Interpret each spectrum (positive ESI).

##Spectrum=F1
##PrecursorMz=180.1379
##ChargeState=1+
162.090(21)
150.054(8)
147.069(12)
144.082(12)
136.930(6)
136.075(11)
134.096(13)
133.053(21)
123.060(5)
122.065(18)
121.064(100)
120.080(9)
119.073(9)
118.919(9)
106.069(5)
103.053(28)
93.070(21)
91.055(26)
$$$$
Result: Composition C11H18NO+; not identified further. Confidence 0.92. Retention time: 0.4 min.
Peak formulas, by exact mass: m/z 91.055 C7H7+ (loss of C4H11NO) | m/z 93.070 C7H9+ (loss of C4H9NO) | m/z 103.053 C8H7+ (loss of C3H11NO) | m/z 120.080 C8H10N+ (loss of C3H8O) | m/z 121.064 C8H9O+ (loss of C3H9N) | m/z 134.096 C9H12N+ (loss of C2H6O) | m/z 136.075 C8H10NO+ (loss of C3H8)

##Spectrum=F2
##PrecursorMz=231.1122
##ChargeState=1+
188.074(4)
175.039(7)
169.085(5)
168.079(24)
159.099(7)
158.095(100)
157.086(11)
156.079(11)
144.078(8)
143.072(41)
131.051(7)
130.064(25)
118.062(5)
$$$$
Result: C13H14N2O2, seen as [M+H]+. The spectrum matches Tetrahydroharman-3-carboxylic acid, CC1NC(C(=O)O)Cc2c1[nH]c1ccccc21 (MSI level 2). Compound class: Harmala alkaloids. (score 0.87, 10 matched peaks). Retention time: 2.3 min.
Peak formulas, by exact mass: m/z 130.064 C9H8N+ indolylmethyl (quinolinium) | m/z 143.072 C10H9N+• | m/z 156.079 C11H10N+ (loss of C2H5NO2) | m/z 158.095 C11H12N+ (loss of C2H3NO2) | m/z 168.079 C12H10N+ (loss of CH5NO2)

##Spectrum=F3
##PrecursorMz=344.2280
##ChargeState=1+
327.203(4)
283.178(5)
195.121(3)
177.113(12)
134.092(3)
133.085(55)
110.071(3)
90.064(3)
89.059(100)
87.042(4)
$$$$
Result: Best structure, with high confidence: heptaethylene glycol, OCCOCCOCCOCCOCCOCCOCCO (C14H30O8, [M+NH4]+). Likely class: Organooxygen compounds. Confidence 0.96. Retention time: 2.6 min.
Peak formulas, by exact mass: m/z 89.059 C4H9O2+ from *CCOCCO | m/z 133.085 C6H13O3+ from *CCOCCOCCO | m/z 177.113 C8H17O4+ from *CCOCCOCCOCCO
Possible structures for C14H30O8 [M+NH4]+ (probability): heptaethylene glycol, OCCOCCOCCOCCOCCOCCOCCO 0.96 | something else 0.04

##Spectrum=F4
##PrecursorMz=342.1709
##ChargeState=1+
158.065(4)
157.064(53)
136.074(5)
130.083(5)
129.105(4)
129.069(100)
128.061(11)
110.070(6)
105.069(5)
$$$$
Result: Composition C20H24NO4+; not identified further. Confidence 1.00. Retention time: 2.9 min.
Peak formulas, by exact mass: m/z 105.069 C8H9+ | m/z 128.061 C10H8+• | m/z 129.069 C10H9+ | m/z 136.074 C8H10NO+ | m/z 157.064 C11H9O+ (loss of C9H15NO3)

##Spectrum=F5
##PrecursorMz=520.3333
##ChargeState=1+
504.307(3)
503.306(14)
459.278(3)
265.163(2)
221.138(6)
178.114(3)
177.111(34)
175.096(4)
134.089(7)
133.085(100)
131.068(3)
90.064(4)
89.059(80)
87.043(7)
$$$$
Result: [M+NH4]+, C22H46O12, OCCOCCOCCOCCOCCOCCOCCOCCOCCOCCOCCO, undecaethylene glycol [level 2]. (Organooxygen compounds). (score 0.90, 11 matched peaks). Retention time: 3.2 min.
Peak formulas, by exact mass: m/z 87.043 C4H7O2+ | m/z 89.059 C4H9O2+ from *CCOCCO | m/z 133.085 C6H13O3+ from *CCOCCOCCO | m/z 175.096 C8H15O4+ | m/z 177.111 C8H17O4+ from *CCOCCOCCOCCO | m/z 221.138 C10H21O5+ from *CCOCCOCCOCCOCCO | m/z 503.306 C22H47O12+ (loss of NH3)

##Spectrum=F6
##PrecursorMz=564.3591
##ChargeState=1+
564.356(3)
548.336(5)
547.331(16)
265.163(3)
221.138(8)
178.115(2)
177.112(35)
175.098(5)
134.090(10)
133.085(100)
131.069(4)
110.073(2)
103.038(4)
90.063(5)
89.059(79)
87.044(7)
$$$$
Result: dodecaethylene glycol, C24H50O13, [M+NH4]+, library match (level 2). SMILES OCCOCCOCCOCCOCCOCCOCCOCCOCCOCCOCCOCCO. (Organic oxygen compounds / Organooxygen compounds). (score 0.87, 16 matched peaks). Retention time: 3.3 min.
Peak formulas, by exact mass: m/z 87.044 C4H7O2+ | m/z 89.059 C4H9O2+ from *CCOCCO | m/z 131.069 C6H11O3+ | m/z 133.085 C6H13O3+ from *CCOCCOCCO | m/z 177.112 C8H17O4+ from *CCOCCOCCOCCO | m/z 221.138 C10H21O5+ from *CCOCCOCCOCCOCCO | m/z 265.163 C12H25O6+ from *CCOCCOCCOCCOCCOCCO | m/z 547.331 C24H51O13+ (loss of NH3) | m/z 564.356 precursor

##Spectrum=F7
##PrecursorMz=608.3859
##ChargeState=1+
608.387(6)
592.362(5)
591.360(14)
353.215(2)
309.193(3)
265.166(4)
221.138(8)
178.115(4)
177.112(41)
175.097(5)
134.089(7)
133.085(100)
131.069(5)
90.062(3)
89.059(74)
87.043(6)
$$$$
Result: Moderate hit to HO-PEG13-OH, OCCOCCOCCOCCOCCOCCOCCOCCOCCOCCOCCOCCOCCO; C26H54O14 as [M+NH4]+. The formula is firmer than the structure. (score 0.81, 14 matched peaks). Retention time: 3.4 min.
Peak formulas, by exact mass: m/z 87.043 C4H7O2+ | m/z 89.059 C4H9O2+ | m/z 133.085 C6H13O3+ | m/z 177.112 C8H17O4+ | m/z 221.138 C10H21O5+ | m/z 265.166 C12H25O6+ | m/z 608.387 precursor

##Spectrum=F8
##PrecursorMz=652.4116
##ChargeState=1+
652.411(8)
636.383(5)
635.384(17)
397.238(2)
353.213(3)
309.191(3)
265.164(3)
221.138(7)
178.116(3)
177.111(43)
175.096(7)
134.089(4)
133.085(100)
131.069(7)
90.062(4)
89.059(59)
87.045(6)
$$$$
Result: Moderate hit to HO-PEG14-OH, OCCOCCOCCOCCOCCOCCOCCOCCOCCOCCOCCOCCOCCOCCO; C28H58O15 as [M+NH4]+. The formula is firmer than the structure. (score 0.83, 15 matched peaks). Retention time: 3.5 min.
Peak formulas, by exact mass: m/z 87.045 C4H7O2+ | m/z 89.059 C4H9O2+ | m/z 131.069 C6H11O3+ | m/z 133.085 C6H13O3+ | m/z 175.096 C8H15O4+ | m/z 177.111 C8H17O4+ | m/z 221.138 C10H21O5+ | m/z 652.411 precursor

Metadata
Organism or sample type: Homo sapiens
Instrument: maXis
Preparation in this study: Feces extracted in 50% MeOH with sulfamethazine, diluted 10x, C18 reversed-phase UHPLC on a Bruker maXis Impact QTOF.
Sample: treatment: with buffer; extract: 50% methanol; material: feces; method: C18 RP-UHPLC, Bruker maXis Impact; clinical group: HIV infection with opioid and methamphetamine addiction
Title: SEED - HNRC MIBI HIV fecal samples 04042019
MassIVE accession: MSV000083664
